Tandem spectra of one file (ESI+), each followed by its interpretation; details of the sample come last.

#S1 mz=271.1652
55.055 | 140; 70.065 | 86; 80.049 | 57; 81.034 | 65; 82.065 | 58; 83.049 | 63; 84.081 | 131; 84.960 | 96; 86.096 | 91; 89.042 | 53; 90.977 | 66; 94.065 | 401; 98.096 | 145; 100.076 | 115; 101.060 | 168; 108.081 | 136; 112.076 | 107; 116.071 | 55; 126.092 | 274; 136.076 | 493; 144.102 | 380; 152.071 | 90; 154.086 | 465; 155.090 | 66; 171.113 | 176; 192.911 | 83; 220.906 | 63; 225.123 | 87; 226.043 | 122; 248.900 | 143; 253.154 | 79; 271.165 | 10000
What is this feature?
Tentative composition C13H23N2O4+. Confidence 0.80. Elutes at 125 s.
Peak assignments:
  55.055: C4H7+
  70.065: C4H8N+
  80.049: C5H6N+
  81.034: C5H5O+
  82.065: C5H8N+
  83.049: C5H7O+
  84.081: C5H10N+
  86.096: C5H12N+
  94.065: C6H8N+
  98.096: C6H12N+
  100.076: C5H10NO+
  101.060: C5H9O2+
  108.081: C7H10N+
  112.076: C6H10NO+
  116.071: C5H10NO2+
  126.092: C7H12NO+
  136.076: C8H10NO+
  144.102: C7H14NO2+
  152.071: C8H10NO2+
  154.086: C8H12NO2+
  171.113: C8H15N2O2+
  225.123: C11H17N2O3+ (C2H6O lost)
  253.154: C13H21N2O3+ (H2O lost)
  271.165: C13H23N2O4+ precursor

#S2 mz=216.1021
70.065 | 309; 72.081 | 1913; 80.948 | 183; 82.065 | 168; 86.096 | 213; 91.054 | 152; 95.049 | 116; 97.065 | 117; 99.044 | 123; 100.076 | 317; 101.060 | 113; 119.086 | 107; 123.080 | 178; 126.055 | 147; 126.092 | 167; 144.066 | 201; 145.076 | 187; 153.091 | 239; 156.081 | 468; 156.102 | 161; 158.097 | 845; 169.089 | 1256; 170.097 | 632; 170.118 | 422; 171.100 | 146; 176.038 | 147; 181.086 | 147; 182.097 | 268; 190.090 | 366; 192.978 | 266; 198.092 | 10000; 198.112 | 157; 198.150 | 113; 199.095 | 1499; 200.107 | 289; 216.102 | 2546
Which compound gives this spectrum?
C13H14NO2+; most likely C13H13NO2 as [M+H]+. No structure assigned. Confidence 0.91. Elutes at 128 s.
Peak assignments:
  156.081: C11H10N+ (C2H4O2 lost)
  158.097: C11H12N+ (C2H2O2 lost)
  169.089: C12H11N+•
  170.097: C12H12N+ (CH2O2 lost)
  198.092: C13H12NO+ (H2O lost)
  216.102: C13H14NO2+ precursor

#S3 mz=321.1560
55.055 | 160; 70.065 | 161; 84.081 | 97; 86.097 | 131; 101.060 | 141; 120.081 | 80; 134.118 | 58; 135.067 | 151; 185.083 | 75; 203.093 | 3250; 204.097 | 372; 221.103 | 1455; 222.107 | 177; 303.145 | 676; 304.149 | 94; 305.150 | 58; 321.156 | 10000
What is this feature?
Tentative composition C15H21N4O4+. Another ion of the same compound would help confirm this. Confidence 0.56. Elutes at 131 s.
Peak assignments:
  55.055: C4H7+
  70.065: C4H8N+
  86.097: C5H12N+
  101.060: C5H9O2+
  135.067: C6H7N4+
  203.093: C10H11N4O+
  221.103: C10H13N4O2+
  303.145: C15H19N4O3+ (H2O lost)
  321.156: C15H21N4O4+ precursor

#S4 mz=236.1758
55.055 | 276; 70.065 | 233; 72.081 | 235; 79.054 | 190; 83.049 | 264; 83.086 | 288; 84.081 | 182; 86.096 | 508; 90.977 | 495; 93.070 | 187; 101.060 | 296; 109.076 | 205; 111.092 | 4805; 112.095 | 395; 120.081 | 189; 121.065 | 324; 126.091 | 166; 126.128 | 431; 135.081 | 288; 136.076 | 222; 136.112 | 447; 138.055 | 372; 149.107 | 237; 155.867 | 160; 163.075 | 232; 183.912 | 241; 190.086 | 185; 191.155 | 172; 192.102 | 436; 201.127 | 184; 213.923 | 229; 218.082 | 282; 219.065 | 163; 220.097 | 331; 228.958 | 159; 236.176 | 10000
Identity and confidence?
Ion formula C13H22N3O+; adduct and structure open. Confidence 0.99. Elutes at 134 s.
Peak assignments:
  55.055: C4H7+
  70.065: C4H8N+
  72.081: C4H10N+
  83.049: C5H7O+
  83.086: C6H11+
  86.096: C5H12N+
  109.076: C6H9N2+
  111.092: C6H11N2+
  121.065: C8H9O+
  126.128: C8H16N+
  135.081: C9H11O+
  136.076: C8H10NO+
  136.112: C9H14N+
  149.107: C9H13N2+ (C4H9NO lost)
  236.176: C13H22N3O+ precursor

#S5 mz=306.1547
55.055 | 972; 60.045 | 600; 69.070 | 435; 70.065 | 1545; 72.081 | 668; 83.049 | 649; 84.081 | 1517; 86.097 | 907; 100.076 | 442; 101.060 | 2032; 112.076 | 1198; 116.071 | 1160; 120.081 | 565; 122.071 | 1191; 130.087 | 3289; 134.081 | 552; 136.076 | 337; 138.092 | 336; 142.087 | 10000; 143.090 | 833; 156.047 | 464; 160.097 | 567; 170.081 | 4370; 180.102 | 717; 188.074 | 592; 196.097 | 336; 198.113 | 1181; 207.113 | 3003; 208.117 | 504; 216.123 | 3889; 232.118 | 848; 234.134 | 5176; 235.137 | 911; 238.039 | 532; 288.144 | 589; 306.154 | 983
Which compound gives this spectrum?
Tentative composition C13H24NO7+. Confidence 0.83. Elutes at 139 s.
Candidates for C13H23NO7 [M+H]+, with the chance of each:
  0.20 CC1OCC(O)C(O)C1NC1C=C(CO)C(O)C(O)C1O
  0.05 COC(=O)CCN(CCOCCOC=O)CCC(=O)OC
  0.75 none of these
Peak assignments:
  55.055: C4H7+
  60.045: C2H6NO+
  69.070: C5H9+
  70.065: C4H8N+
  72.081: C4H10N+
  83.049: C5H7O+
  84.081: C5H10N+
  86.097: C5H12N+
  100.076: C5H10NO+
  101.060: C5H9O2+
  112.076: C6H10NO+
  116.071: C5H10NO2+
  120.081: C8H10N+
  130.087: C6H12NO2+
  134.081: C5H12NO3+
  142.087: C7H12NO2+
  160.097: C7H14NO3+
  170.081: C8H12NO3+
  180.102: C10H14NO2+
  198.113: C10H16NO3+
  216.123: C10H18NO4+ (C3H6O3 lost)
  232.118: C10H18NO5+ (C3H6O2 lost)
  234.134: C10H20NO5+ (C3H4O2 lost)
  288.144: C13H22NO6+ (H2O lost)
  306.154: C13H24NO7+ precursor

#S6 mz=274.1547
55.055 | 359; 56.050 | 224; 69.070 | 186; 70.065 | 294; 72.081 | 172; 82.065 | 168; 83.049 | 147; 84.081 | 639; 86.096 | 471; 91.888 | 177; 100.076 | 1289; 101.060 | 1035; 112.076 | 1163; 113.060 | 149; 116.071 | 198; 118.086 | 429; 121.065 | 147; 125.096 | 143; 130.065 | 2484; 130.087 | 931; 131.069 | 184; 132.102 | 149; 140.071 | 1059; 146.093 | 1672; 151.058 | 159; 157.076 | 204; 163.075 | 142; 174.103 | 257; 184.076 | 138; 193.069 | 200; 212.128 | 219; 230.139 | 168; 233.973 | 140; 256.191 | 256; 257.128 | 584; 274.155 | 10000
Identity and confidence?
Ion formula C15H20N3O2+; adduct and structure open. Confidence 0.98. Elutes at 146 s.
Peak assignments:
  55.055: C4H7+
  56.050: C3H6N+
  69.070: C5H9+
  70.065: C4H8N+
  72.081: C4H10N+
  82.065: C5H8N+
  83.049: C5H7O+
  84.081: C5H10N+
  86.096: C5H12N+
  100.076: C5H10NO+
  101.060: C5H9O2+
  112.076: C6H10NO+
  113.060: C6H9O2+
  116.071: C5H10NO2+
  118.086: C5H12NO2+
  121.065: C8H9O+
  125.096: C8H13O+
  130.065: C9H8N+
  130.087: C6H12NO2+
  132.102: C6H14NO2+
  140.071: C7H10NO2+
  146.093: C5H12N3O2+
  157.076: C10H9N2+
  163.075: C10H11O2+
  174.103: C10H12N3+
  184.076: C12H10NO+ (C3H10N2O lost)
  257.128: C15H17N2O2+ (NH3 lost)
  274.155: C15H20N3O2+ precursor

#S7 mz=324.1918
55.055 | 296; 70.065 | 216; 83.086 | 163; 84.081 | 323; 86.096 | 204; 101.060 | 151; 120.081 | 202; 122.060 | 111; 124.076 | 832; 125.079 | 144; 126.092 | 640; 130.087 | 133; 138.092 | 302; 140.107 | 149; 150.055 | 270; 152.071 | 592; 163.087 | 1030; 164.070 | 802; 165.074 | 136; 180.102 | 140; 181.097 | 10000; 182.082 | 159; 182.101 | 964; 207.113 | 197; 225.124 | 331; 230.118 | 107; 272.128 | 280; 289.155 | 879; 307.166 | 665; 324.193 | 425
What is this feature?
Tentative composition C16H26N3O4+. Another ion of the same compound would help confirm this. Confidence 0.68. Elutes at 150 s.
Peak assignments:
  124.076: C7H10NO+
  126.092: C7H12NO+
  152.071: C8H10NO2+
  163.087: C9H11N2O+
  164.070: C9H10NO2+
  181.097: C9H13N2O2+
  289.155: C16H21N2O3+ (H2O + NH3 lost)
  307.166: C16H23N2O4+ (NH3 lost)
  324.193: C16H26N3O4+ precursor

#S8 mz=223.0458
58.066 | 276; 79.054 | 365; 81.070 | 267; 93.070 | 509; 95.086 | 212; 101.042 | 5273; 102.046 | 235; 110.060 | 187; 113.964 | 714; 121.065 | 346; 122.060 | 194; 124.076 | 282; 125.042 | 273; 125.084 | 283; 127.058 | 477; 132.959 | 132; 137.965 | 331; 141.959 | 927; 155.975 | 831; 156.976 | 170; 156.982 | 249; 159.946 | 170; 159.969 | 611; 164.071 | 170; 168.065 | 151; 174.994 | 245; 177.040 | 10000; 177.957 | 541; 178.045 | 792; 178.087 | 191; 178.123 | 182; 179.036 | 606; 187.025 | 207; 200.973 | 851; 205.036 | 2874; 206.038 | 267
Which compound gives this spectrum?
C8H15O3S2+; most likely C8H14O3S2 as [M+H]+. No structure assigned. Confidence 0.95. Elutes at 152 s.
Candidates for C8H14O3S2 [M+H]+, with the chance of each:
  0.16 O=C(O)C(O)CCCC1CCSS1 (in silico)
  0.07 5-(1-oxodithiolan-3-yl)pentanoic acid, O=C(O)CCCCC1CC[S+]([O-])S1
  0.03 2-(dithiolan-4-yl)-2-hydroxypentanoic acid, CCCC(O)(C(=O)O)C1CSSC1
  0.03 5-(2-oxodithiolan-3-yl)pentanoic acid, O=C(O)CCCCC1CCS[S+]1[O-]
  0.03 5-(5-hydroxydithiolan-3-yl)pentanoic acid, O=C(O)CCCCC1CC(O)SS1
  0.68 none of these
Peak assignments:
  93.070: C7H9+
  101.042: C5H9S+
  127.058: C7H11S+ (CH4O3S lost)
  177.040: C7H13OS2+ (CH2O2 lost)
  205.036: C8H13O2S2+ (H2O lost)

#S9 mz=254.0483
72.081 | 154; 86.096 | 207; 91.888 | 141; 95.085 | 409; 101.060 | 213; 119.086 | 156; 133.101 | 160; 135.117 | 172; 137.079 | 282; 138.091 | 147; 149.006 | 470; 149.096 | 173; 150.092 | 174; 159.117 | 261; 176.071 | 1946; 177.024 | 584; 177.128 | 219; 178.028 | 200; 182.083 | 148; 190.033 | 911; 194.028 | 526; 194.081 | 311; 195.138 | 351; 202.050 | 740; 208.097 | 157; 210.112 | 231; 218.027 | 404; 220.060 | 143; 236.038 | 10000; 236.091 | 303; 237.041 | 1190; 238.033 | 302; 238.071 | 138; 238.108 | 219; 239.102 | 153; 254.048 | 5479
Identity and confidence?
C11H12NO4S+; most likely C11H11NO4S as [M+H]+. No structure assigned. Confidence 0.70. Elutes at 154 s.
Peak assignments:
  149.006: C8H5OS+
  176.071: C10H10NO2+ (CH2O2S lost)
  190.033: C10H8NOS+ (CH2O2 + H2O lost)
  194.028: C9H8NO2S+ (C2H4O2 lost)
  202.050: C11H8NO3+ (H4OS lost)
  218.027: C11H8NO2S+ (2 H2O lost)
  236.038: C11H10NO3S+ (H2O lost)
  254.048: C11H12NO4S+ precursor

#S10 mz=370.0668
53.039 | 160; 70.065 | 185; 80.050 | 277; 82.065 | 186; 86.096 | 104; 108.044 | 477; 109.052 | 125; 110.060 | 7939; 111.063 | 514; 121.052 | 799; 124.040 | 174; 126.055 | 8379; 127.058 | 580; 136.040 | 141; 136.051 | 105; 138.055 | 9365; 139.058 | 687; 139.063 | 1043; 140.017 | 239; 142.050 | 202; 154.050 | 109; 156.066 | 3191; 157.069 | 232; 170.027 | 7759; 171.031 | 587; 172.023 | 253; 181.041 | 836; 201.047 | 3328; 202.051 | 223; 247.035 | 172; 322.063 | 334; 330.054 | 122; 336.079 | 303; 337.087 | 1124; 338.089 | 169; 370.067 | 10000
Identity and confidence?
C15H14F2N3O4S+; most likely C15H13F2N3O4S as [M+H]+. No structure assigned. Likely class: Benzimidazoles. Confidence 0.98. Elutes at 157 s.
Candidates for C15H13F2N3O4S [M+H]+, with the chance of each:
  0.30 COc1c(CS(=O)c2nc3ccc(OC(F)F)cc3[nH]2)[nH]ccc1=O
  0.03 COc1c(CSc2nc3cc(O)c(OC(F)F)cc3[nH]2)[nH]ccc1=O (in silico)
  0.67 none of these
Peak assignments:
  108.044: C6H6NO+
  110.060: C6H8NO+
  126.055: C6H8NO2+
  138.055: C7H8NO2+
  181.041: C8H6FN2O2+
  337.087: C15H13F2N3O4+•
  370.067: C15H14F2N3O4S+ precursor

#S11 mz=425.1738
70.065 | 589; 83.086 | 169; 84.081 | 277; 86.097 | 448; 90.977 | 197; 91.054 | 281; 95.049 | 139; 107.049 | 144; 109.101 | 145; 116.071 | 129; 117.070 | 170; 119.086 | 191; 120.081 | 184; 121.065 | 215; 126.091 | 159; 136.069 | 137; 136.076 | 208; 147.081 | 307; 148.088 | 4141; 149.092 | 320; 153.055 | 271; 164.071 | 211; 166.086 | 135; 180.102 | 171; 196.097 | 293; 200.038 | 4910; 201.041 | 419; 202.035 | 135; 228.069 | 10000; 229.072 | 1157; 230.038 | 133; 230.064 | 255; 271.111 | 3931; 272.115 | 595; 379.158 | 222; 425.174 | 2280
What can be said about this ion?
C20H29N2O6S+; most likely C20H28N2O6S as [M+H]+. No structure assigned. Likely class: Benzene and substituted derivatives. Confidence 0.97. Elutes at 170 s.
Candidates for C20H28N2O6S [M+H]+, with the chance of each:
  0.21 CCOc1ccc(O)cc1OCCNC(C)Cc1ccc(OC)c(S(N)(=O)=O)c1
  0.15 CCOc1cc(O)ccc1OCCNC(C)Cc1ccc(OC)c(S(N)(=O)=O)c1
  0.64 none of these
Peak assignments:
  70.065: C4H8N+
  86.097: C5H12N+
  148.088: C10H12O+•
  200.038: C8H10NO3S+
  228.069: C10H14NO3S+
  271.111: C12H19N2O3S+
  425.174: C20H29N2O6S+ precursor

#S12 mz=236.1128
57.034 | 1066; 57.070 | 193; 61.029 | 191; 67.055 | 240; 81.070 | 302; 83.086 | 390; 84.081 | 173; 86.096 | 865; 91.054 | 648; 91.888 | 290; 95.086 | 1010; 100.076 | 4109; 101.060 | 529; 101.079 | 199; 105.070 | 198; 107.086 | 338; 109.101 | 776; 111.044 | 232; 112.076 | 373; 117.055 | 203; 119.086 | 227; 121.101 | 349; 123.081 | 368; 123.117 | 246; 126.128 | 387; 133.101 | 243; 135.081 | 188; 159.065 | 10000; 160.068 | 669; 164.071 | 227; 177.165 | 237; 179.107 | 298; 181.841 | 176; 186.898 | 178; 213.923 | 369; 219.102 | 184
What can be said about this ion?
Ion formula C9H18NO6+; adduct and structure open. Confidence 1.00. Elutes at 176 s.
Peak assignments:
  57.034: C3H5O+
  91.054: C7H7+
  95.086: C7H11+
  101.060: C5H9O2+
  109.101: C8H13+
  159.065: C7H11O4+ (C2H7NO2 lost)

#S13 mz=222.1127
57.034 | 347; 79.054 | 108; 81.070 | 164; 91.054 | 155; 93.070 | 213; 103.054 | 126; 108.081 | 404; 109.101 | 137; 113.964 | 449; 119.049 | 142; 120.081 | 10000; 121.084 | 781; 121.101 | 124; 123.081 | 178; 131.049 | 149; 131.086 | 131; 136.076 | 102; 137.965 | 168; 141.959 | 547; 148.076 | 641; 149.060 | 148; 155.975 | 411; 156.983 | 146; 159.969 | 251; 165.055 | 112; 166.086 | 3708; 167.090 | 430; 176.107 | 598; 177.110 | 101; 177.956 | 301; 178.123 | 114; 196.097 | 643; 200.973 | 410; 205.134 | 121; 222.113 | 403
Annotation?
C12H15NO3, [M+H]+: CCC(=O)NC(Cc1ccccc1)C(=O)O or an isomer (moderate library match). Elutes at 179 s.
Peak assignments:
  57.034: C3H5O+
  91.054: C7H7+
  103.054: C8H7+
  120.081: C8H10N+
  131.049: C9H7O+ (C3H9NO2 lost)
  149.060: C9H9O2+ (C3H7NO lost)
  166.086: C9H12NO2+ (C3H4O lost)
  176.107: C11H14NO+ (CH2O2 lost)
  222.113: C12H16NO3+ precursor

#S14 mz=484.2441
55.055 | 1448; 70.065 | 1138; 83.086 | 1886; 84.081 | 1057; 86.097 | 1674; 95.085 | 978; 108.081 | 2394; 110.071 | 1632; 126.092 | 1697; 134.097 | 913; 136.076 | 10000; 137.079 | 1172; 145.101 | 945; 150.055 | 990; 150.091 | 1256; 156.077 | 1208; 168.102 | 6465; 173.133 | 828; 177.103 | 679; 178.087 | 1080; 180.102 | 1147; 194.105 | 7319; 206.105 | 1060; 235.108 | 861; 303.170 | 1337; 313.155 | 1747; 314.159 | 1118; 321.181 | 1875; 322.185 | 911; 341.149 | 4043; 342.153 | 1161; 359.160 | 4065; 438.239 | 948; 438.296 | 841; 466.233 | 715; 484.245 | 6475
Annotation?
Ion formula C26H34N3O6+; adduct and structure open. Confidence 0.92. Elutes at 180 s.
Peak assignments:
  55.055: C4H7+
  70.065: C4H8N+
  83.086: C6H11+
  84.081: C5H10N+
  86.097: C5H12N+
  95.085: C7H11+
  108.081: C7H10N+
  110.071: C5H8N3+
  126.092: C7H12NO+
  134.097: C9H12N+
  136.076: C8H10NO+
  145.101: C11H13+
  150.055: C8H8NO2+
  150.091: C9H12NO+
  156.077: C6H10N3O2+
  168.102: C9H14NO2+
  173.133: C13H17+
  177.103: C10H13N2O+
  178.087: C10H12NO2+
  180.102: C10H14NO2+
  194.105: C10H14N2O2+•
  206.105: C11H14N2O2+•
  235.108: C12H15N2O3+
  303.170: C17H23N2O3+
  313.155: C18H21N2O3+
  314.159: C15H24NO6+
  321.181: C17H25N2O4+
  341.149: C19H21N2O4+
  359.160: C19H23N2O5+
  438.239: C25H32N3O4+ (CH2O2 lost)
  466.233: C26H32N3O5+ (H2O lost)
  484.245: C26H34N3O6+ precursor

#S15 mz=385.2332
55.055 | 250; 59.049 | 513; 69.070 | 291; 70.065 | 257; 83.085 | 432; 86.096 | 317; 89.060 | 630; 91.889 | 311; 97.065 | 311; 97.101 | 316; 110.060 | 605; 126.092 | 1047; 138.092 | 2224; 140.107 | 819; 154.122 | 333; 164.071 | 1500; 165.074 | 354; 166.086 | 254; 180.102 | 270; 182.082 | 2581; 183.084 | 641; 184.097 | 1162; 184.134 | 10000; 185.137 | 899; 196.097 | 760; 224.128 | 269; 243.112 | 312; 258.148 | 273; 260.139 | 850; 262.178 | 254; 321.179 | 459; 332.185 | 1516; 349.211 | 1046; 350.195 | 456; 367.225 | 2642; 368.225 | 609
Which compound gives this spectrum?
C19H33N2O6+ fits the precursor and fragments; [M+H]+ of C19H32N2O6. Structure not assigned. Elutes at 184 s.
Peak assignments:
  59.049: C3H7O+
  83.085: C6H11+
  89.060: C4H9O2+
  110.060: C6H8NO+
  126.092: C7H12NO+
  138.092: C8H12NO+
  140.107: C8H14NO+
  164.071: C9H10NO2+
  182.082: C9H12NO3+
  184.097: C9H14NO3+
  184.134: C10H18NO2+
  196.097: C10H14NO3+
  332.185: C19H26NO4+ (2 H2O + NH3 lost)
  349.211: C19H29N2O4+ (2 H2O lost)

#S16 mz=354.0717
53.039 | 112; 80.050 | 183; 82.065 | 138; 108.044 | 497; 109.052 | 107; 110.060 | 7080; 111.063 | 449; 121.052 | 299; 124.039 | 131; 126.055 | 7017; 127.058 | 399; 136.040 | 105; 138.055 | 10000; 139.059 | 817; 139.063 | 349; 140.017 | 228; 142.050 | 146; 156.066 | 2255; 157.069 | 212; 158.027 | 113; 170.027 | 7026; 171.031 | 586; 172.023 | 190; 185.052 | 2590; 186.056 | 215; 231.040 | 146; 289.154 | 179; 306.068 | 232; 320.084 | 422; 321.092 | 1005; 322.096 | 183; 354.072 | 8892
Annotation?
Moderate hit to 4'-O-Demethyl pantoprazole sulfide, COc1c(CSc2nc3ccc(OC(F)F)cc3[nH]2)[nH]ccc1=O; C15H13F2N3O3S as [M+H]+. The formula is firmer than the structure. Elutes at 194 s.
Peak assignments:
  80.050: C5H6N+
  108.044: C6H6NO+
  110.060: C6H8NO+
  126.055: C6H8NO2+
  140.017: C6H6NOS+
  170.027: C7H8NO2S+
  185.052: C8H7F2N2O+
  306.068: C14H10F2N3O3+ (CH4S lost)
  320.084: C15H12F2N3O3+ (H2S lost)
  321.092: C15H13F2N3O3+•
  354.072: C15H14F2N3O3S+ precursor

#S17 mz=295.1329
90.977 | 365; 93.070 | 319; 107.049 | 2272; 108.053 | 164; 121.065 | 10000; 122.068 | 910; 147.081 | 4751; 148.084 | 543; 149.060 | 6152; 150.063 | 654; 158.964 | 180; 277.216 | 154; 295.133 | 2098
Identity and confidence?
Ion formula C19H19O3+; adduct and structure open. Confidence 0.94. Elutes at 249 s.
Peak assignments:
  107.049: C7H7O+
  121.065: C8H9O+
  147.081: C10H11O+
  149.060: C9H9O2+
  295.133: C19H19O3+ precursor

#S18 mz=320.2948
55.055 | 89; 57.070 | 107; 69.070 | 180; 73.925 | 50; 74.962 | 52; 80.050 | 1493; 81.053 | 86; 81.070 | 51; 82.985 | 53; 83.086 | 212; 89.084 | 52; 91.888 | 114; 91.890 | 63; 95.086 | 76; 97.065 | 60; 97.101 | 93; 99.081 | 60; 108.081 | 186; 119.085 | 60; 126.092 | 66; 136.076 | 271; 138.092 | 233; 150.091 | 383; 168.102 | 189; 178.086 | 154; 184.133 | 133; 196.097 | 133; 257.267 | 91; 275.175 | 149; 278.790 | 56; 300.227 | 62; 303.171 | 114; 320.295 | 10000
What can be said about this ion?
Ion formula C21H38NO+; adduct and structure open. Confidence 0.98. Elutes at 253 s.
Candidates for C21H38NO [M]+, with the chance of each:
  0.21 16-pyridin-1-ium-1-ylhexadecan-1-ol, OCCCCCCCCCCCCCCCC[n+]1ccccc1
  0.79 none of these
Peak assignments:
  55.055: C4H7+
  57.070: C4H9+
  69.070: C5H9+
  80.050: C5H6N+
  83.086: C6H11+
  95.086: C7H11+
  97.101: C7H13+
  108.081: C7H10N+
  119.085: C9H11+
  126.092: C7H12NO+
  136.076: C8H10NO+
  138.092: C8H12NO+
  150.091: C9H12NO+
  320.295: C21H38NO+ precursor

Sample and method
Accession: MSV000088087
